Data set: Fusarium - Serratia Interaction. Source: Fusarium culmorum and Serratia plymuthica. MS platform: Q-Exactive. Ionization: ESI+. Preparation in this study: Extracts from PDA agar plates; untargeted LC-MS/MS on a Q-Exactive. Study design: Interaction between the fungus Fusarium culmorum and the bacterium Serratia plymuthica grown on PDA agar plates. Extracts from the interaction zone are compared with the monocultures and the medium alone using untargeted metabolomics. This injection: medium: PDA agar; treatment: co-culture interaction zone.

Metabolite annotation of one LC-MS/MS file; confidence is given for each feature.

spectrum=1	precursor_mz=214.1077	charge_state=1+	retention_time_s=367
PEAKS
168.1022: 100 = C9H14NO2+, 140.1072: 89 = C8H14NO+, 98.0966: 44 = C6H12N+, 214.1074: 35 = precursor, 100.0395: 34 = C4H6NO2+, 186.1126: 29 = C9H16NO3+, 141.0008: 27, 88.0396: 16 = C3H6NO2+, 158.0271: 14, 149.9411: 13
$$$$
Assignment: The ion is C10H16NO4+. Likely class: Carboxylic acids and derivatives. Confidence 1.00.

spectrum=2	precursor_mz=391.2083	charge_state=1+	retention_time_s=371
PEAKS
112.0758: 100 = C6H10NO+, 271.1652: 66 = C13H23N2O4+, 355.1869: 44 = C17H27N2O6+, 229.1545: 28 = C11H21N2O3+, 149.0236: 24 = C8H5O3+, 84.0811: 14 = C5H10N+, 391.2052: 10 = precursor, 232.1184: 8 = C10H18NO5+, 120.0809: 6 = C8H10N+, 196.0972: 6 = C10H14NO3+
$$$$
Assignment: Ion C17H31N2O8+, likely [M+H]+ of C17H30N2O8; structure open. Confidence 0.93.

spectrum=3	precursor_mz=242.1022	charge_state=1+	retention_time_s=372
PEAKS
242.1017: 100 = precursor, 128.0343: 62 = C5H6NO3+, 196.0971: 36 = C10H14NO3+, 224.0924: 26 = C11H14NO4+, 159.9692: 10, 141.9583: 3, 177.9793: 3, 234.1240: 2
$$$$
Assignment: The ion is C11H16NO5+. Confidence 1.00.

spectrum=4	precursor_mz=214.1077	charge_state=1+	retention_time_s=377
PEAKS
168.1022: 100 = C9H14NO2+, 140.1071: 98 = C8H14NO+, 214.1069: 41 = precursor, 98.0965: 38 = C6H12N+, 88.0396: 27 = C3H6NO2+, 141.0007: 26, 158.0270: 11, 144.1022: 9 = C7H14NO2+, 100.0395: 6 = C4H6NO2+, 149.9410: 5
$$$$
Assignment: Ion C10H16NO4+, likely [M+H]+ of C10H15NO4; structure open. Likely class: Carboxylic acids and derivatives. Confidence 0.86.
Possible structures for C10H15NO4 [M+H]+ (probability): 2-(2,4-dioxopyrrolidin-1-yl)-4-methylpentanoic acid, CC(C)CC(C(=O)O)N1CC(=O)CC1=O (0.34); 2-(2,5-dihydroxypyrrol-1-yl)-4-methylpentanoic acid, CC(C)CC(C(=O)O)n1c(O)ccc1O (0.06); none of these (0.60)

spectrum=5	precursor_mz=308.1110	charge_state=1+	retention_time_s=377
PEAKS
248.0919: 100 = C13H14NO4+, 220.0974: 100 = C12H14NO3+, 202.0865: 90 = C12H12NO2+, 230.0813: 70 = C13H12NO3+, 156.0811: 50 = C11H10N+, 230.1029: 46, 174.0916: 44 = C11H12NO+, 234.1125: 41 = C13H16NO3+, 308.1120: 29 = precursor, 160.0761: 26 = C10H10NO+
$$$$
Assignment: The ion is C15H18NO6+. Confidence 1.00.

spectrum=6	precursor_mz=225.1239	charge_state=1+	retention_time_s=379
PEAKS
179.1180: 100 = C10H15N2O+, 225.1232: 46 = precursor, 111.0553: 39 = C5H7N2O+
$$$$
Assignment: Ion C11H17N2O3+, likely [M+H]+ of C11H16N2O3; structure open. Confidence 0.90.

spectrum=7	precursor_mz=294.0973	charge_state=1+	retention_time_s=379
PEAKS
220.0972: 100 = C12H14NO3+, 248.0919: 92 = C13H14NO4+, 202.0863: 28 = C12H12NO2+, 105.0701: 21 = C8H9+, 160.0759: 20 = C10H10NO+, 174.0913: 15 = C11H12NO+, 230.0817: 14 = C13H12NO3+, 192.1021: 14 = C11H14NO2+, 146.0965: 12 = C10H12N+, 132.0809: 12 = C9H10N+
$$$$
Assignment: The ion is C14H16NO6+. Confidence 1.00.

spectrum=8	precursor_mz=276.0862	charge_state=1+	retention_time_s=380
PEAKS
276.0864: 100 = precursor, 202.0862: 81 = C12H12NO2+, 230.0818: 72 = C13H12NO3+, 156.0808: 31 = C11H10N+, 232.0607: 28 = C12H10NO4+, 248.0912: 25 = C13H14NO4+, 184.0759: 22 = C12H10NO+, 146.0965: 21 = C10H12N+, 230.1023: 9, 158.1171: 9
$$$$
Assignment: Ion C14H14NO5+, likely [M+H]+ of C14H13NO5; structure open. Confidence 0.78.
Possible structures (probability): O=C(O)Cc1ccc(N2C(=O)C3CCC(O3)C2=O)cc1 as [M+H]+ (0.08); O=C(O)C1CC(=O)N(C(Cc2ccc(O)cc2)C(=O)O)C1 as [M+H-H2O]+ (0.04); none of these (0.88)

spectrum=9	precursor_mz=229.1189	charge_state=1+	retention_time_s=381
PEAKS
86.0966: 100 = C5H12N+, 183.1129: 58 = C9H15N2O2+, 98.0238: 40 = C4H4NO2+, 127.0502: 6 = C5H7N2O2+, 132.1020: 5 = C6H14NO2+, 115.0502: 5 = C4H7N2O2+
$$$$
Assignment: Ion C10H17N2O4+, likely [M+H]+ of C10H16N2O4; structure open. Likely class: Carboxylic acids and derivatives. Confidence 0.99.
Possible structures for C10H16N2O4 [M+H]+ (probability): CC(C)CC(NC(=O)C=CC(N)=O)C(=O)O (in silico) (0.16); CCC(C)C(NC(=O)C=CC(N)=O)C(=O)O (in silico) (0.05); none of these (0.79)

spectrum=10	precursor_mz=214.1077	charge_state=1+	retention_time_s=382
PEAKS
168.1021: 100 = C9H14NO2+, 140.1071: 34 = C8H14NO+, 98.0966: 10 = C6H12N+, 141.0007: 10, 214.1072: 10 = precursor, 88.0395: 9 = C3H6NO2+, 82.0654: 7 = C5H8N+, 126.0547: 6 = C6H8NO2+, 126.0915: 6 = C7H12NO+, 144.1021: 4
$$$$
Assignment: Ion C10H16NO4+, likely [M+H]+ of C10H15NO4; structure open. Likely class: Carboxylic acids and derivatives. Confidence 0.85.
Possible structures for C10H15NO4 [M+H]+ (probability): 2-(2,4-dioxopyrrolidin-1-yl)-4-methylpentanoic acid, CC(C)CC(C(=O)O)N1CC(=O)CC1=O (0.18); 2-(2,5-dihydroxypyrrol-1-yl)-4-methylpentanoic acid, CC(C)CC(C(=O)O)n1c(O)ccc1O (0.06); none of these (0.76)

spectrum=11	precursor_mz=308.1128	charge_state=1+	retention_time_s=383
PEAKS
248.0919: 100 = C13H14NO4+, 220.0972: 96 = C12H14NO3+, 202.0863: 78 = C12H12NO2+, 230.0816: 77 = C13H12NO3+, 174.0915: 43 = C11H12NO+, 156.0811: 43 = C11H10N+, 234.1129: 32 = C13H16NO3+, 184.0758: 21 = C12H10NO+, 262.1076: 20 = C14H16NO4+, 188.1072: 20 = C12H14NO+
$$$$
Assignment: The ion is C15H18NO6+. Likely class: Carboxylic acids and derivatives. Confidence 1.00.

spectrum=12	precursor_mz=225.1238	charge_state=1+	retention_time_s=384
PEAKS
179.1180: 100 = C10H15N2O+, 225.1238: 22 = precursor, 111.0554: 10 = C5H7N2O+, 123.0553: 7 = C6H7N2O+, 137.0707: 3
$$$$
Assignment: Ion C11H17N2O3+, likely [M+H]+ of C11H16N2O3; structure open. Likely class: Carboxylic acids and derivatives. Confidence 0.73.
